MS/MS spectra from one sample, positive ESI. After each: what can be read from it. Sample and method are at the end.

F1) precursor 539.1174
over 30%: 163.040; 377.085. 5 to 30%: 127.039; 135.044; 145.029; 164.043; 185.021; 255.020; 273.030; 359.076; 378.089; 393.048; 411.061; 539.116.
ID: [M+Na]+ of C25H24O12: Isochlorogenic acid A, O=C(C=Cc1ccc(O)c(O)c1)OC1CC(O)(C(=O)O)CC(OC(=O)C=Cc2ccc(O)c(O)c2)C1O, or an isomer much like it. It comes off at 4.0 min.
Peaks: 539.116: C25H24NaO12+ (precursor); 393.048: C17H13O11+; 377.085: C16H18NaO9+; 185.021: C9H6NaO3+; 163.040: C9H7O3+; 145.029: C9H5O2+; 135.044: C8H7O2+; 127.039: C6H7O3+
Structure candidates for C25H24O12 [M+Na]+, most likely first: 0.28 Isochlorogenic acid A, O=C(C=Cc1ccc(O)c(O)c1)OC1CC(O)(C(=O)O)CC(OC(=O)C=Cc2ccc(O)c(O)c2)C1O; 0.12 O=C(C=Cc1ccc(O)c(O)c1)OC1CC(OC(=O)C=Cc2ccc(O)c(O)c2)C(O)C(O)(C(=O)O)C1; 0.09 1,4-Dicaffeoylquinic acid, O=C(C=Cc1ccc(O)c(O)c1)OC1C(O)CC(OC(=O)C=Cc2ccc(O)c(O)c2)(C(=O)O)CC1O; 0.06 O=C(C=Cc1ccc(O)c(O)c1)OC1CCC(OC(=O)C=Cc2ccc(O)c(O)c2)(C(=O)O)C(O)C1O; 0.05 O=C(C=Cc1ccc(O)c(O)c1)OC1CC(O)(C(=O)O)CC(O)C1OC(=O)C=Cc1cccc(O)c1O; 0.40 none of these

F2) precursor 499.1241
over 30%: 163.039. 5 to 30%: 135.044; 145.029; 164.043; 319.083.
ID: [M+H-H2O]+, C25H24O12, O=C(C=Cc1ccc(O)c(O)c1)OC1CC(O)(C(=O)O)CC(OC(=O)C=Cc2ccc(O)c(O)c2)C1O, Isochlorogenic acid A [level 2] Ambiguous: Cynarin (O=C(C=Cc1ccc(O)c(O)c1)OC1CC(OC(=O)C=Cc2ccc(O)c(O)c2)(C(=O)O)CC(O)C1O) fits too. It comes off at 4.0 min.
Peaks: 319.083: C16H15O7+; 163.039: C9H7O3+; 145.029: C9H5O2+; 135.044: C8H7O2+

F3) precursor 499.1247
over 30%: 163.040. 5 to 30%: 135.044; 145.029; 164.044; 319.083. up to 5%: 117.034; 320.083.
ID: [M+H-H2O]+, C25H24O12, O=C(C=Cc1ccc(O)c(O)c1)OC1CC(O)(C(=O)O)CC(OC(=O)C=Cc2ccc(O)c(O)c2)C1O, Isochlorogenic acid A [level 2] Alternative with the same formula: Cynarin (O=C(C=Cc1ccc(O)c(O)c1)OC1CC(OC(=O)C=Cc2ccc(O)c(O)c2)(C(=O)O)CC(O)C1O). Belongs to Organooxygen compounds. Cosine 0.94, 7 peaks. It comes off at 4.0 min.
Peaks: 319.083: C16H15O7+; 163.040: C9H7O3+; 145.029: C9H5O2+; 135.044: C8H7O2+; 117.034: C8H5O+

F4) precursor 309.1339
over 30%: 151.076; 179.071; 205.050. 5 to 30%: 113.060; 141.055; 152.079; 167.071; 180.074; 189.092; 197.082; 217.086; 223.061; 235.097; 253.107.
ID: C16H21O6+; most likely C16H20O6 as [M+H]+. No structure assigned. It comes off at 4.5 min.
Peaks: 253.107: C13H17O5+; 235.097: C13H15O4+; 223.061: C11H11O5+; 217.086: C13H13O3+; 205.050: C11H9O4+; 197.082: C10H13O4+; 189.092: C12H13O2+; 179.071: C10H11O3+; 151.076: C9H11O2+; 141.055: C7H9O3+; 113.060: C6H9O2+

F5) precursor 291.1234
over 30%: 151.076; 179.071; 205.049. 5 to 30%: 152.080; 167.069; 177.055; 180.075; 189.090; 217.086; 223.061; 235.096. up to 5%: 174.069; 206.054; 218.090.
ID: C16H19O5+; most likely C16H18O5 as [M+H]+. No structure assigned. It comes off at 4.5 min.
Peaks: 235.096: C13H15O4+; 223.061: C11H11O5+; 217.086: C13H13O3+; 205.049: C11H9O4+; 179.071: C10H11O3+; 177.055: C10H9O3+; 151.076: C9H11O2+

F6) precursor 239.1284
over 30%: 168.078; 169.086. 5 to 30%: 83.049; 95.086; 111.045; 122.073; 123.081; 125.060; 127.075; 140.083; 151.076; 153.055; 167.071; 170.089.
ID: C13H19O4+; most likely C13H18O4 as [M+H]+. No structure assigned. Class: Pyrans. It comes off at 4.6 min.
Peaks: 169.086: C9H13O3+; 168.078: C9H12O3+•; 153.055: C8H9O3+; 151.076: C9H11O2+; 127.075: C7H11O2+; 125.060: C7H9O2+; 123.081: C8H11O+; 111.045: C6H7O2+; 95.086: C7H11+; 83.049: C5H7O+

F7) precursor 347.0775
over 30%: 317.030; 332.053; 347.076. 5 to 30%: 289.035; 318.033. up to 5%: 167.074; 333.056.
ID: [M+H]+ of C17H14O8: COc1c(O)c(OC)c2oc(-c3ccc(O)c(O)c3)cc(=O)c2c1O, or an isomer much like it. Class: Flavonoids. It comes off at 4.7 min.
Peaks: 347.076: C17H15O8+ (precursor); 332.053: C16H12O8+•; 317.030: C15H9O8+; 289.035: C14H9O7+

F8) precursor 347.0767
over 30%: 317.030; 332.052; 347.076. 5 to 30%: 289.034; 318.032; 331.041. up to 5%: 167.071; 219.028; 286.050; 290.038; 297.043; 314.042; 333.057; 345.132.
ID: [M+H]+ of C17H14O8: COc1c(O)c(OC)c2oc(-c3ccc(O)c(O)c3)cc(=O)c2c1O, or an isomer much like it. Class: Flavonoids. It comes off at 4.8 min.
Peaks: 347.076: C17H15O8+ (precursor); 332.052: C16H12O8+•; 317.030: C15H9O8+; 289.034: C14H9O7+

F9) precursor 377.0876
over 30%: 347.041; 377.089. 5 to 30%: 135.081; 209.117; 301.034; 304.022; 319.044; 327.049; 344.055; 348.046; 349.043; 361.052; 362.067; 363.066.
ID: C18H17O9+; most likely C18H16O9 as [M+H]+. No structure assigned. It comes off at 4.8 min.
Peaks: 377.089: C18H17O9+ (precursor); 347.041: C16H11O9+; 327.049: C17H11O7+; 319.044: C15H11O8+; 301.034: C15H9O7+; 135.081: C9H11O+

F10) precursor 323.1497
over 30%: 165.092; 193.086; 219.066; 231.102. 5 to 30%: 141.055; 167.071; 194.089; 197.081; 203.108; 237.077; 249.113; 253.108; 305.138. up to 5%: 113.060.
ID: C17H23O6+; most likely C17H22O6 as [M+H]+. No structure assigned. It comes off at 4.8 min.
Peaks: 305.138: C17H21O5+; 253.108: C13H17O5+; 249.113: C14H17O4+; 237.077: C12H13O5+; 231.102: C14H15O3+; 219.066: C12H11O4+; 203.108: C13H15O2+; 197.081: C10H13O4+; 193.086: C11H13O3+; 165.092: C10H13O2+; 141.055: C7H9O3+; 113.060: C6H9O2+

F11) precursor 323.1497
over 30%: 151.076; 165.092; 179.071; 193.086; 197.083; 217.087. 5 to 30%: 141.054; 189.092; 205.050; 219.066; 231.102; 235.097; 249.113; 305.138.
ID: C17H23O6+; most likely C17H22O6 as [M+H]+. No structure assigned. It comes off at 4.8 min.
Peaks: 305.138: C17H21O5+; 249.113: C14H17O4+; 235.097: C13H15O4+; 231.102: C14H15O3+; 219.066: C12H11O4+; 217.087: C13H13O3+; 205.050: C11H9O4+; 193.086: C11H13O3+; 189.092: C12H13O2+; 179.071: C10H11O3+; 165.092: C10H13O2+; 151.076: C9H11O2+

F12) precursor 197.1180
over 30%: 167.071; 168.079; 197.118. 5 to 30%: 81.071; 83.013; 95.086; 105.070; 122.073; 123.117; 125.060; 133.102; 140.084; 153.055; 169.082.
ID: Ion formula C11H17O3+; adduct and structure open. It comes off at 4.9 min.
Peaks: 197.118: C11H17O3+ (precursor); 168.079: C9H12O3+•; 153.055: C8H9O3+; 133.102: C10H13+; 125.060: C7H9O2+; 123.117: C9H15+; 105.070: C8H9+; 95.086: C7H11+; 83.013: C4H3O2+; 81.071: C6H9+

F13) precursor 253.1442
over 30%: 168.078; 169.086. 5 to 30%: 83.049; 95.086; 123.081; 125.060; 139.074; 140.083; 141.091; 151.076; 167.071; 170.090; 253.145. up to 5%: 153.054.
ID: C14H21O4+; most likely C14H20O4 as [M+H]+. No structure assigned. Class: Pyrans. It comes off at 5.0 min.
Peaks: 253.145: C14H21O4+ (precursor); 169.086: C9H13O3+; 168.078: C9H12O3+•; 153.054: C8H9O3+; 151.076: C9H11O2+; 141.091: C8H13O2+; 125.060: C7H9O2+; 123.081: C8H11O+; 95.086: C7H11+; 83.049: C5H7O+

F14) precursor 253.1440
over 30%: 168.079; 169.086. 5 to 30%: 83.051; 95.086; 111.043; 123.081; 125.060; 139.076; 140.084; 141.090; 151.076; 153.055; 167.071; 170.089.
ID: C14H21O4+; most likely C14H20O4 as [M+H]+. No structure assigned. Class: Pyrans. It comes off at 5.0 min.
Peaks: 169.086: C9H13O3+; 168.079: C9H12O3+•; 153.055: C8H9O3+; 151.076: C9H11O2+; 139.076: C8H11O2+; 125.060: C7H9O2+; 123.081: C8H11O+; 95.086: C7H11+

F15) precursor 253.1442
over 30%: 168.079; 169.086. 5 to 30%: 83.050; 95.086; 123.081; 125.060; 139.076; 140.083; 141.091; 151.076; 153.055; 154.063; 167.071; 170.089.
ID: C14H21O4+; most likely C14H20O4 as [M+H]+. No structure assigned. Class: Pyrans. It comes off at 5.0 min.
Peaks: 169.086: C9H13O3+; 168.079: C9H12O3+•; 153.055: C8H9O3+; 151.076: C9H11O2+; 141.091: C8H13O2+; 139.076: C8H11O2+; 125.060: C7H9O2+; 123.081: C8H11O+; 95.086: C7H11+; 83.050: C5H7O+

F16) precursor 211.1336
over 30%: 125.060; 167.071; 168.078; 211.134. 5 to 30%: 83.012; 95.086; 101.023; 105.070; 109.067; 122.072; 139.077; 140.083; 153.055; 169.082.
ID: C12H19O3+; most likely C12H18O3 as [M+H]+. No structure assigned. It comes off at 5.4 min.
Peaks: 211.134: C12H19O3+ (precursor); 168.078: C9H12O3+•; 153.055: C8H9O3+; 125.060: C7H9O2+; 105.070: C8H9+; 101.023: C4H5O3+; 95.086: C7H11+; 83.012: C4H3O2+
Structure candidates for C12H18O3 [M+H]+, most likely first: 0.05 CCCC(C)c1oc(=O)c(C)c(O)c1C (in silico); 0.05 Elijopyrone A, Cc1cc(CC(C)C)c(=O)oc1C(C)O; 0.90 none of these

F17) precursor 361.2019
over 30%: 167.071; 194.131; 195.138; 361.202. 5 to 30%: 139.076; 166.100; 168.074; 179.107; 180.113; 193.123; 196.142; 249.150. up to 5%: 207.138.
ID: Ion formula C21H29O5+; adduct and structure open. It comes off at 5.6 min.
Peaks: 361.202: C21H29O5+ (precursor); 249.150: C15H21O3+; 195.138: C12H19O2+; 194.131: C12H18O2+•; 193.123: C12H17O2+; 179.107: C11H15O2+; 166.100: C10H14O2+•; 139.076: C8H11O2+

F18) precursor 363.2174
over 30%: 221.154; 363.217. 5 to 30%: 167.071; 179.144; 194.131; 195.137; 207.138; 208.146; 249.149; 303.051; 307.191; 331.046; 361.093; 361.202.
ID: C21H31O5+; most likely C21H30O5 as [M+H]+. No structure assigned. It comes off at 5.7 min.
Peaks: 363.217: C21H31O5+ (precursor); 307.191: C18H27O4+; 249.149: C15H21O3+; 221.154: C14H21O2+; 208.146: C13H20O2+•; 207.138: C13H19O2+; 195.137: C12H19O2+; 194.131: C12H18O2+•; 179.144: C12H19O+

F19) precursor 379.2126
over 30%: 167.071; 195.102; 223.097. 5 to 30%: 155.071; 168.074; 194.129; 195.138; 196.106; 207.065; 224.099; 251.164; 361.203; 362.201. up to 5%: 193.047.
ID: C21H31O6+; most likely C21H30O6 as [M+H]+. No structure assigned. It comes off at 5.8 min.
Peaks: 361.203: C21H29O5+; 251.164: C15H23O3+; 223.097: C12H15O4+; 207.065: C11H11O4+; 195.138: C12H19O2+; 195.102: C11H15O3+; 194.129: C12H18O2+•

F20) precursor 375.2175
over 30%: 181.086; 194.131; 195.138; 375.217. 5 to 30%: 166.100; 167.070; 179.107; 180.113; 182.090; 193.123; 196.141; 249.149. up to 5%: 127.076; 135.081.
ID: C22H31O5+; most likely C22H30O5 as [M+H]+. No structure assigned. It comes off at 5.8 min.
Peaks: 375.217: C22H31O5+ (precursor); 249.149: C15H21O3+; 195.138: C12H19O2+; 194.131: C12H18O2+•; 193.123: C12H17O2+; 181.086: C10H13O3+; 179.107: C11H15O2+; 166.100: C10H14O2+•; 135.081: C9H11O+; 127.076: C7H11O2+
Structure candidates for C22H30O5 [M+H]+, most likely first: 0.08 CCC1C(C)(c2oc(OC)c(C)c(=O)c2C)C2C3(C)C=C(C)C(OO3)C12C; 0.07 CCC1C(C)(c2oc(OC)c(C)c(=O)c2C)C2C3(C)OC3C3(C)OC3C12C; 0.85 none of these

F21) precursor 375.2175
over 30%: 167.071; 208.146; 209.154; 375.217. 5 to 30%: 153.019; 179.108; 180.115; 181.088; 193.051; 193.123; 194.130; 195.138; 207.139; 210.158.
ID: C22H31O5+; most likely C22H30O5 as [M+H]+. No structure assigned. It comes off at 5.9 min.
Peaks: 375.217: C22H31O5+ (precursor); 209.154: C13H21O2+; 208.146: C13H20O2+•; 207.139: C13H19O2+; 195.138: C12H19O2+; 194.130: C12H18O2+•; 193.123: C12H17O2+; 193.051: C10H9O4+; 180.115: C11H16O2+•; 179.108: C11H15O2+; 153.019: C7H5O4+

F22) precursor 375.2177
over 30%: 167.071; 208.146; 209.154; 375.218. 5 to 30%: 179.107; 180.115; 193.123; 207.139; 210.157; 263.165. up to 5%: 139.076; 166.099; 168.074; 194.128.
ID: C22H31O5+; most likely C22H30O5 as [M+H]+. No structure assigned. It comes off at 5.9 min.
Peaks: 375.218: C22H31O5+ (precursor); 263.165: C16H23O3+; 209.154: C13H21O2+; 208.146: C13H20O2+•; 207.139: C13H19O2+; 193.123: C12H17O2+; 180.115: C11H16O2+•; 179.107: C11H15O2+; 139.076: C8H11O2+

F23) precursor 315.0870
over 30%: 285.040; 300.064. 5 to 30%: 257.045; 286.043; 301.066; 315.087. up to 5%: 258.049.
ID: Ion formula C17H15O6+; adduct and structure open. Class: Flavonoids. It comes off at 6.0 min.
Peaks: 315.087: C17H15O6+ (precursor); 300.064: C16H12O6+•; 285.040: C15H9O6+; 257.045: C14H9O5+

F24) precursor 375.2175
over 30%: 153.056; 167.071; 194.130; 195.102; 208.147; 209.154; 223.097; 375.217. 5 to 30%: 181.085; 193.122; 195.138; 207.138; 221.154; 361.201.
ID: C22H31O5+; most likely C22H30O5 as [M+H]+. No structure assigned. It comes off at 6.1 min.
Peaks: 375.217: C22H31O5+ (precursor); 361.201: C21H29O5+; 223.097: C12H15O4+; 221.154: C14H21O2+; 209.154: C13H21O2+; 208.147: C13H20O2+•; 207.138: C13H19O2+; 195.138: C12H19O2+; 195.102: C11H15O3+; 194.130: C12H18O2+•; 193.122: C12H17O2+; 153.056: C8H9O3+

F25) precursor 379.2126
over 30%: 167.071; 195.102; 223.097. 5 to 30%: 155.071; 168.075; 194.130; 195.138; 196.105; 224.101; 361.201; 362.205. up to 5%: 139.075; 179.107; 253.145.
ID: C21H31O6+; most likely C21H30O6 as [M+H]+. No structure assigned. It comes off at 6.1 min.
Peaks: 361.201: C21H29O5+; 223.097: C12H15O4+; 195.138: C12H19O2+; 195.102: C11H15O3+; 194.130: C12H18O2+•; 179.107: C11H15O2+

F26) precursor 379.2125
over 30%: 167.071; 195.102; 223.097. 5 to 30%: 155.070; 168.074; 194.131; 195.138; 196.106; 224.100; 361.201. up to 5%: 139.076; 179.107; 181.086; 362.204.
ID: C21H31O6+; most likely C21H30O6 as [M+H]+. No structure assigned. It comes off at 6.1 min.
Peaks: 361.201: C21H29O5+; 223.097: C12H15O4+; 195.138: C12H19O2+; 195.102: C11H15O3+; 194.131: C12H18O2+•; 179.107: C11H15O2+

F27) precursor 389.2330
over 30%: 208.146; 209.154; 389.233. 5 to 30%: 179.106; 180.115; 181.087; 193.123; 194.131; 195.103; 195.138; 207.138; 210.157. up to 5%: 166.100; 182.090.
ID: C23H33O5+; most likely C23H32O5 as [M+H]+. No structure assigned. Class: Pyrans. It comes off at 6.1 min.
Peaks: 389.233: C23H33O5+ (precursor); 209.154: C13H21O2+; 208.146: C13H20O2+•; 207.138: C13H19O2+; 195.138: C12H19O2+; 195.103: C11H15O3+; 194.131: C12H18O2+•; 193.123: C12H17O2+; 181.087: C10H13O3+; 180.115: C11H16O2+•; 179.106: C11H15O2+

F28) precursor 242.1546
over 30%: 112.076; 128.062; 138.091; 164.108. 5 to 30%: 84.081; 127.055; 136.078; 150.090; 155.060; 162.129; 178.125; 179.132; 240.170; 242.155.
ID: Ion formula C16H20NO+; adduct and structure open. Class: Piperidines. It comes off at 6.1 min.
Peaks: 242.155: C16H20NO+ (precursor); 179.132: C11H17NO+•; 164.108: C10H14NO+; 162.129: C11H16N+; 138.091: C8H12NO+; 128.062: C10H8+•; 127.055: C10H7+; 112.076: C6H10NO+; 84.081: C5H10N+

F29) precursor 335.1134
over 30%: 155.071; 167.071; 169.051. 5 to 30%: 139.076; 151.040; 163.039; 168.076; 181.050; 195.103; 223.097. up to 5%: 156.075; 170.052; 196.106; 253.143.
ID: C17H19O7+; most likely C17H18O7 as [M+H]+. No structure assigned. It comes off at 6.3 min.
Peaks: 223.097: C12H15O4+; 195.103: C11H15O3+; 181.050: C9H9O4+; 169.051: C8H9O4+; 163.039: C9H7O3+; 151.040: C8H7O3+; 139.076: C8H11O2+
Structure candidates for C17H18O7 [M+H]+, most likely first: 0.12 CCc1oc(=O)c(Cc2c(O)cc(O)c(C(C)=O)c2O)c(O)c1C (in silico); 0.88 none of these

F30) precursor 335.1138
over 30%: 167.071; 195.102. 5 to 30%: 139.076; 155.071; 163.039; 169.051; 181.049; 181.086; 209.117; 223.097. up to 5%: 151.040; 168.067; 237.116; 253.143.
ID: C17H19O7+; most likely C17H18O7 as [M+H]+. No structure assigned. It comes off at 6.4 min.
Peaks: 223.097: C12H15O4+; 195.102: C11H15O3+; 181.086: C10H13O3+; 181.049: C9H9O4+; 163.039: C9H7O3+; 151.040: C8H7O3+; 139.076: C8H11O2+
Structure candidates for C17H18O7 [M+H]+, most likely first: 0.12 CCc1oc(=O)c(Cc2c(O)cc(O)c(C(C)=O)c2O)c(O)c1C (in silico); 0.88 none of these

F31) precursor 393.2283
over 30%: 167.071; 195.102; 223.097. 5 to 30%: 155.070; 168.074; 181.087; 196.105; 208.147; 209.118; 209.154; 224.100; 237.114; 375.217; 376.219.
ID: Ion formula C22H33O6+; adduct and structure open. It comes off at 6.4 min.
Peaks: 375.217: C22H31O5+; 237.114: C13H17O4+; 223.097: C12H15O4+; 209.154: C13H21O2+; 209.118: C12H17O3+; 208.147: C13H20O2+•; 195.102: C11H15O3+; 181.087: C10H13O3+

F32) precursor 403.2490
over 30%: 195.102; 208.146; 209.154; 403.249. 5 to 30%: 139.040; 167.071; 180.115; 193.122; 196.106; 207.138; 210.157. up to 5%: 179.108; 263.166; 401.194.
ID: C24H35O5+; most likely C24H34O5 as [M+H]+. No structure assigned. It comes off at 6.4 min.
Peaks: 403.249: C24H35O5+ (precursor); 209.154: C13H21O2+; 208.146: C13H20O2+•; 207.138: C13H19O2+; 195.102: C11H15O3+; 193.122: C12H17O2+; 180.115: C11H16O2+•; 179.108: C11H15O2+; 139.040: C7H7O3+

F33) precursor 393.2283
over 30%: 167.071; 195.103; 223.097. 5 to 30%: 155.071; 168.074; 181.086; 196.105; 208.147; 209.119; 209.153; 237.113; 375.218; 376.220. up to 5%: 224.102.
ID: C22H33O6+; most likely C22H32O6 as [M+H]+. No structure assigned. It comes off at 6.5 min.
Peaks: 375.218: C22H31O5+; 237.113: C13H17O4+; 223.097: C12H15O4+; 209.153: C13H21O2+; 209.119: C12H17O3+; 208.147: C13H20O2+•; 195.103: C11H15O3+; 181.086: C10H13O3+

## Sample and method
Source given for the study: food metagenome
Instrument: maXis
Extract: ethanol
Material: curry plant
Setting: food
Method: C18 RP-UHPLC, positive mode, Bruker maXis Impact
Food type: Curry_plant
Title: GFOP - Food subset - Ion Identity Networking
Tags: GFOP, Food, FoodOmics, untargeted metabolomics
